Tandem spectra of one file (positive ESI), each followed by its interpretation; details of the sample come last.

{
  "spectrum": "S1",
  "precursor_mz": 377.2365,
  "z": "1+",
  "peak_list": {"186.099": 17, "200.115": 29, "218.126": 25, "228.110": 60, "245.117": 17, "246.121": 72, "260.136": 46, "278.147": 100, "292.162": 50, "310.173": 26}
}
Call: Unknown. Retention time: 464 s.

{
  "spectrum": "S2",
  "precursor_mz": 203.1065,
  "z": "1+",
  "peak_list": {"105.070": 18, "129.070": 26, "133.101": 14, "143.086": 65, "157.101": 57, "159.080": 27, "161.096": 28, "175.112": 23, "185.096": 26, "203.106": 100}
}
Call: The ion is C13H15O2+. Estimated probability 1.00. Retention time: 444 s.
Peak assignments: 105.070 C8H9+ (loss of C5H6O2); 129.070 C10H9+ (loss of C3H6O2); 133.101 C10H13+ (loss of C3H2O2); 143.086 C11H11+ (loss of C2H4O2); 157.101 C12H13+ (loss of CH2O2); 159.080 C11H11O+ (loss of C2H4O); 161.096 C11H13O+ (loss of C2H2O); 175.112 C12H15O+ (loss of CO); 185.096 C13H13O+ (loss of H2O); 203.106 C13H15O2+ precursor

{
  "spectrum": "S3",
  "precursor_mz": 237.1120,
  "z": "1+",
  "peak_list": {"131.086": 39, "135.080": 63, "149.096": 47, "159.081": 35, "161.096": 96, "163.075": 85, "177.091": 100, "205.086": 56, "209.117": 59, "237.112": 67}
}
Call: The ion is C13H17O4+. Estimated probability 1.00. Retention time: 450 s.
Peak assignments: 131.086 C10H11+; 135.080 C9H11O+; 149.096 C10H13O+ (loss of C3H4O3); 159.081 C11H11O+ (loss of C2H6O3); 161.096 C11H13O+ (loss of C2H4O3); 163.075 C10H11O2+ (loss of C3H6O2); 177.091 C11H13O2+ (loss of C2H4O2); 205.086 C12H13O3+ (loss of CH4O); 209.117 C12H17O3+ (loss of CO); 237.112 C13H17O4+ precursor

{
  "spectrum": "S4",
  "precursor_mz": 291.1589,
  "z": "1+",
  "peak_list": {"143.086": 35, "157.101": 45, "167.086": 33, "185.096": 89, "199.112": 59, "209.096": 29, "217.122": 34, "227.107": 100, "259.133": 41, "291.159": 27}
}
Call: The ion is C17H23O4+. Estimated probability 1.00. Retention time: 460 s.
Peak assignments: 143.086 C11H11+; 157.101 C12H13+; 185.096 C13H13O+; 199.112 C14H15O+ (loss of C3H8O3); 209.096 C15H13O+ (loss of C2H10O3); 217.122 C14H17O2+ (loss of C3H6O2); 227.107 C15H15O2+ (loss of C2H8O2); 259.133 C16H19O3+ (loss of CH4O); 291.159 C17H23O4+ precursor

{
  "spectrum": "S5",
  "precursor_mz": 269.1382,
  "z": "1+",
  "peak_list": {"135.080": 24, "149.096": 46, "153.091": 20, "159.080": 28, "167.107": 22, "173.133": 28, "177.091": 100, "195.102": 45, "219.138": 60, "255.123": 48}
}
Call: The ion is C14H21O5+. Estimated probability 1.00. Retention time: 445 s.
Peak assignments: 135.080 C9H11O+; 149.096 C10H13O+; 153.091 C9H13O2+; 159.080 C11H11O+; 167.107 C10H15O2+; 173.133 C13H17+ (loss of CH4O5); 177.091 C11H13O2+ (loss of C3H8O3); 195.102 C11H15O3+ (loss of C3H6O2); 255.123 C13H19O5+ (loss of CH2)

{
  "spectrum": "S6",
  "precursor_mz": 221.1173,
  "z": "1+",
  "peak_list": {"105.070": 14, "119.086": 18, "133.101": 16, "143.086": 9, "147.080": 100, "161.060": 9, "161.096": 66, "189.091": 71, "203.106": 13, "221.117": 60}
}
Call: The ion is C13H17O3+. Estimated probability 1.00. Retention time: 458 s.
Peak assignments: 105.070 C8H9+; 119.086 C9H11+; 133.101 C10H13+ (loss of C3H4O3); 143.086 C11H11+ (loss of C2H6O3); 147.080 C10H11O+ (loss of C3H6O2); 161.060 C10H9O2+ (loss of C3H8O); 161.096 C11H13O+ (loss of C2H4O2); 189.091 C12H13O2+ (loss of CH4O); 203.106 C13H15O2+ (loss of H2O); 221.117 C13H17O3+ precursor

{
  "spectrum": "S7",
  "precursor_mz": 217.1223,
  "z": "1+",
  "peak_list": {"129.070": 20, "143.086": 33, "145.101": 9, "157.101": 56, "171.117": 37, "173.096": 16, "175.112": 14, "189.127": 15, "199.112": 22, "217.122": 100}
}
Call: The ion is C14H17O2+. Estimated probability 1.00. Retention time: 482 s.
Peak assignments: 129.070 C10H9+ (loss of C4H8O2); 143.086 C11H11+ (loss of C3H6O2); 145.101 C11H13+ (loss of C3H4O2); 157.101 C12H13+ (loss of C2H4O2); 171.117 C13H15+ (loss of CH2O2); 173.096 C12H13O+ (loss of C2H4O); 175.112 C12H15O+ (loss of C2H2O); 189.127 C13H17O+ (loss of CO); 199.112 C14H15O+ (loss of H2O); 217.122 C14H17O2+ precursor

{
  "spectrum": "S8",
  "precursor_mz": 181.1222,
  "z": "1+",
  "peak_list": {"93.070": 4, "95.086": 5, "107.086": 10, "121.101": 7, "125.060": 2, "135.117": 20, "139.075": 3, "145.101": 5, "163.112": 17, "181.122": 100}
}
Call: [M+H]+, C11H16O2, CC1(C)CCCC2(C)OC(=O)C=C12, Dihydroactinidiolide [level 2]. Retention time: 471 s.
Peak assignments: 93.070 C7H9+ (loss of C4H8O2); 95.086 C7H11+ (loss of C4H6O2); 107.086 C8H11+ (loss of C3H6O2); 121.101 C9H13+ (loss of C2H4O2); 125.060 C7H9O2+ (loss of C4H8); 135.117 C10H15+ (loss of CH2O2); 139.075 C8H11O2+ (loss of C3H6); 145.101 C11H13+ (loss of 2 H2O); 163.112 C11H15O+ (loss of H2O); 181.122 C11H17O2+ precursor

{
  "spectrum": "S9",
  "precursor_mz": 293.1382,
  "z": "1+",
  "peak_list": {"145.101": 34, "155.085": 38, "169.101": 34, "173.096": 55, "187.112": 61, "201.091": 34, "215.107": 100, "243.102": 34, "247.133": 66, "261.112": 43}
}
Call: The ion is C16H21O5+. Estimated probability 1.00. Retention time: 491 s.
Peak assignments: 145.101 C11H13+; 155.085 C12H11+; 169.101 C13H13+; 173.096 C12H13O+; 187.112 C13H15O+; 201.091 C13H13O2+ (loss of C3H8O3); 215.107 C14H15O2+ (loss of C2H6O3); 243.102 C15H15O3+ (loss of CH6O2); 247.133 C15H19O3+ (loss of CH2O2); 261.112 C15H17O4+ (loss of CH4O)

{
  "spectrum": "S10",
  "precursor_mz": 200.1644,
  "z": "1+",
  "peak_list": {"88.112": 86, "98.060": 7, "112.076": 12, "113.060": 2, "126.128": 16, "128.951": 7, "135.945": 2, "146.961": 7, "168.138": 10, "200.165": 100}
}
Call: The ion is C11H22NO2+. Estimated probability 0.99. Retention time: 439 s.
Peak assignments: 88.112 C5H14N+; 98.060 C5H8NO+; 112.076 C6H10NO+ (loss of C5H12O); 126.128 C8H16N+ (loss of C3H6O2); 168.138 C10H18NO+ (loss of CH4O); 200.165 C11H22NO2+ precursor

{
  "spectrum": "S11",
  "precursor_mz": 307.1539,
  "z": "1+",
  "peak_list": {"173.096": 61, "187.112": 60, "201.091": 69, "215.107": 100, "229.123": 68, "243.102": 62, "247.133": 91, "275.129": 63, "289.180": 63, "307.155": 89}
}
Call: The ion is C17H23O5+. Estimated probability 1.00. Retention time: 440 s.
Peak assignments: 173.096 C12H13O+; 187.112 C13H15O+; 201.091 C13H13O2+; 215.107 C14H15O2+ (loss of C3H8O3); 229.123 C15H17O2+ (loss of C2H6O3); 243.102 C15H15O3+ (loss of C2H8O2); 247.133 C15H19O3+ (loss of C2H4O2); 275.129 C16H19O4+ (loss of CH4O); 307.155 C17H23O5+ precursor

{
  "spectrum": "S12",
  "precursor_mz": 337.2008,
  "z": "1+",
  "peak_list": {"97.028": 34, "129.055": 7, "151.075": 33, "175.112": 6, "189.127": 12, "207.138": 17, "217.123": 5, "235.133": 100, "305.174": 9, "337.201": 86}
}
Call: Likely formula C19H28O5 ([M+H]+, ion C19H29O5+). Estimated probability 0.84. Retention time: 448 s.
Peak assignments: 97.028 C5H5O2+; 129.055 C6H9O3+; 151.075 C9H11O2+; 175.112 C12H15O+; 189.127 C13H17O+; 207.138 C13H19O2+; 217.123 C14H17O2+; 235.133 C14H19O3+; 305.174 C18H25O4+ (loss of CH4O); 337.201 C19H29O5+ precursor

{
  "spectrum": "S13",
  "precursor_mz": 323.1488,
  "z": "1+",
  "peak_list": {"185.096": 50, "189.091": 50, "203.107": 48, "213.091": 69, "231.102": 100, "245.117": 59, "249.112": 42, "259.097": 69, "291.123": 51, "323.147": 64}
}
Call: The ion is C17H23O6+. Estimated probability 1.00. Retention time: 447 s.
Peak assignments: 185.096 C13H13O+; 189.091 C12H13O2+; 203.107 C13H15O2+; 213.091 C14H13O2+; 231.102 C14H15O3+ (loss of C3H8O3); 245.117 C15H17O3+ (loss of C2H6O3); 249.112 C14H17O4+ (loss of C3H6O2); 259.097 C15H15O4+ (loss of C2H8O2); 291.123 C16H19O5+ (loss of CH4O); 323.147 C17H23O6+ precursor

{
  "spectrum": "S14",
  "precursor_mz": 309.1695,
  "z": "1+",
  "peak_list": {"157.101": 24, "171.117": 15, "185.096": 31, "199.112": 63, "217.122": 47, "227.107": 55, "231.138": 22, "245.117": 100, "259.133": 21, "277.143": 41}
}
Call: The ion is C17H25O5+. Estimated probability 1.00. Retention time: 465 s.
Peak assignments: 157.101 C12H13+; 171.117 C13H15+; 199.112 C14H15O+; 217.122 C14H17O2+ (loss of C3H8O3); 227.107 C15H15O2+ (loss of C2H10O3); 231.138 C15H19O2+ (loss of C2H6O3); 245.117 C15H17O3+ (loss of C2H8O2); 259.133 C16H19O3+ (loss of CH6O2); 277.143 C16H21O4+ (loss of CH4O)

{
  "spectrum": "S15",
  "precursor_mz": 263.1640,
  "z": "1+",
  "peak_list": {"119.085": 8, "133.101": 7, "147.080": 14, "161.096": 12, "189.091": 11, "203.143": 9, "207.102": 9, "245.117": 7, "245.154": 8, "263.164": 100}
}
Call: The ion is C16H23O3+. Estimated probability 1.00. Retention time: 477 s.
Peak assignments: 119.085 C9H11+; 133.101 C10H13+; 147.080 C10H11O+; 161.096 C11H13O+; 189.091 C12H13O2+ (loss of C4H10O); 203.143 C14H19O+ (loss of C2H4O2); 207.102 C12H15O3+ (loss of C4H8); 245.154 C16H21O2+ (loss of H2O); 263.164 C16H23O3+ precursor

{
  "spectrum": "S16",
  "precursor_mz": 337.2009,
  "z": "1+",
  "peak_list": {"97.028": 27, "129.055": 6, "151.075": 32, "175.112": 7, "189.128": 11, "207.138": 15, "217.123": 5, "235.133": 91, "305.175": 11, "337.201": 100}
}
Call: The ion is C19H29O5+. Estimated probability 1.00. Retention time: 473 s.
Peak assignments: 97.028 C5H5O2+; 129.055 C6H9O3+; 151.075 C9H11O2+; 175.112 C12H15O+; 189.128 C13H17O+; 207.138 C13H19O2+; 217.123 C14H17O2+; 235.133 C14H19O3+; 305.175 C18H25O4+ (loss of CH4O); 337.201 C19H29O5+ precursor

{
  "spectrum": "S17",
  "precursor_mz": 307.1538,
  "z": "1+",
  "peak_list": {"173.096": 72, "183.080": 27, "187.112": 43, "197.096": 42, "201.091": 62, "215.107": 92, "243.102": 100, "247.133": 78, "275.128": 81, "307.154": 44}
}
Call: The ion is C17H23O5+. Estimated probability 1.00. Retention time: 473 s.
Peak assignments: 173.096 C12H13O+; 187.112 C13H15O+; 197.096 C14H13O+; 201.091 C13H13O2+; 215.107 C14H15O2+ (loss of C3H8O3); 243.102 C15H15O3+ (loss of C2H8O2); 247.133 C15H19O3+ (loss of C2H4O2); 275.128 C16H19O4+ (loss of CH4O); 307.154 C17H23O5+ precursor

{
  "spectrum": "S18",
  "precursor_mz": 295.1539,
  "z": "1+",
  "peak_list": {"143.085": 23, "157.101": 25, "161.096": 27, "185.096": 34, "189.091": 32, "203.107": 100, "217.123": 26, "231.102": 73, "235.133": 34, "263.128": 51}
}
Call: The ion is C16H23O5+. Estimated probability 1.00. Retention time: 449 s.
Peak assignments: 143.085 C11H11+; 157.101 C12H13+; 161.096 C11H13O+; 185.096 C13H13O+; 189.091 C12H13O2+; 203.107 C13H15O2+ (loss of C3H8O3); 217.123 C14H17O2+ (loss of C2H6O3); 231.102 C14H15O3+ (loss of C2H8O2); 235.133 C14H19O3+ (loss of C2H4O2); 263.128 C15H19O4+ (loss of CH4O)

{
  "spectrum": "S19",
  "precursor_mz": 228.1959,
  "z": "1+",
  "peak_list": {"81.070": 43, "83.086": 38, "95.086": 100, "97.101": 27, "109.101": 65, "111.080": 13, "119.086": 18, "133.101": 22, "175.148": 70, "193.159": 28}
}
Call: The ion is C13H26NO2+. Class: Fatty Acyls. Estimated probability 1.00. Retention time: 493 s.
Peak assignments: 81.070 C6H9+; 83.086 C6H11+; 95.086 C7H11+; 97.101 C7H13+; 109.101 C8H13+; 111.080 C7H11O+; 119.086 C9H11+; 133.101 C10H13+ (loss of C3H13NO2); 175.148 C13H19+ (loss of 2 H2O + NH3); 193.159 C13H21O+ (loss of H2O + NH3)

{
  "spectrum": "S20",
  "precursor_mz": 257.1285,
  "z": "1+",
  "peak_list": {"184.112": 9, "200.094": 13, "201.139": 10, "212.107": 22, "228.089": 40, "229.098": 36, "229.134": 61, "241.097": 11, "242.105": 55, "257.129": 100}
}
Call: The ion is C15H17N2O2+. Estimated probability 1.00. Retention time: 441 s.
Peak assignments: 184.112 C13H14N+ (loss of C2H3NO2); 200.094 C12H12N2O+•; 201.139 C13H17N2+ (loss of C2O2); 212.107 C14H14NO+ (loss of CH3NO); 228.089 C13H12N2O2+•; 229.098 C13H13N2O2+ (loss of C2H4); 229.134 C14H17N2O+ (loss of CO); 241.097 C14H13N2O2+ (loss of CH4); 242.105 C14H14N2O2+•; 257.129 C15H17N2O2+ precursor

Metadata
Source given for the study: environmental samples
Instrument: Q Exactive
Method: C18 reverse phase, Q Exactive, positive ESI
Extract: solid phase extraction (PPL), methanol
Material: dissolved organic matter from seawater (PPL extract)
Study: Lab ETNP 2017 and 2018
Accession: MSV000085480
